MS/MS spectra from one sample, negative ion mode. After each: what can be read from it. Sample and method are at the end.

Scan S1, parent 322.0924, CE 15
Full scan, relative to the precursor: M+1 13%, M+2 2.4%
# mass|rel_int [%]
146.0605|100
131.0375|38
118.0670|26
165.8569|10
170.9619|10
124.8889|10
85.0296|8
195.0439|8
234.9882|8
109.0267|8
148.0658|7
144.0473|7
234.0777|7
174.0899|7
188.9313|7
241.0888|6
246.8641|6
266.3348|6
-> Composition C15H16NO7-; not identified further. Retention 5.2 min.
Fragment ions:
- 85.0296 C4H5O2-
- 118.0670 C8H8N-
- 146.0605 C9H8NO-
- 195.0439 C13H7O2-
- 234.0777 C12H12NO4- (loss of C3H4O3)

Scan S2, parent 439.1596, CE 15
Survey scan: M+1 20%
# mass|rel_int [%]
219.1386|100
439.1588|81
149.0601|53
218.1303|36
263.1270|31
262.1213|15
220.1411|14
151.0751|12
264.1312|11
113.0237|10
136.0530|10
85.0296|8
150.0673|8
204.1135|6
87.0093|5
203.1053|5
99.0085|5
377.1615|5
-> C21H27O10-; most likely C21H28O10 as [M-H]-. No structure assigned. Retention 5.6 min.
Structure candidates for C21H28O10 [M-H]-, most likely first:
- gamma-CEHC glucuronide, Cc1c(OC2OC(C(=O)O)C(O)C(O)C2O)cc2c(c1C)OC(C)(CCC(=O)O)CC2 0.44
- other 0.56
Fragment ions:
- 85.0296 C4H5O2-
- 87.0093 C3H3O3-
- 99.0085 C4H3O3-
- 113.0237 C5H5O3-
- 149.0601 C9H9O2-
- 219.1386 C14H19O2-
- 263.1270 C15H19O4-
- 377.1615 C20H25O7- (loss of CH2O3)
- 439.1588 precursor

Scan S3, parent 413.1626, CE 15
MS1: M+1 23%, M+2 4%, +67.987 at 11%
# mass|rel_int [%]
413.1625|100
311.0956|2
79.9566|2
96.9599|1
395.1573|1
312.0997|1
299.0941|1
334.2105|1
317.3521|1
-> C20H29O7S-; most likely C20H30O7S as [M-H]-. No structure assigned. Retention 5.7 min.
Fragment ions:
- 96.9599 HO4S-
- 311.0956 C15H19O5S-
- 395.1573 C20H27O6S- (loss of H2O)
- 413.1625 precursor

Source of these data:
Instrument: Waters SYNAPT G2-S
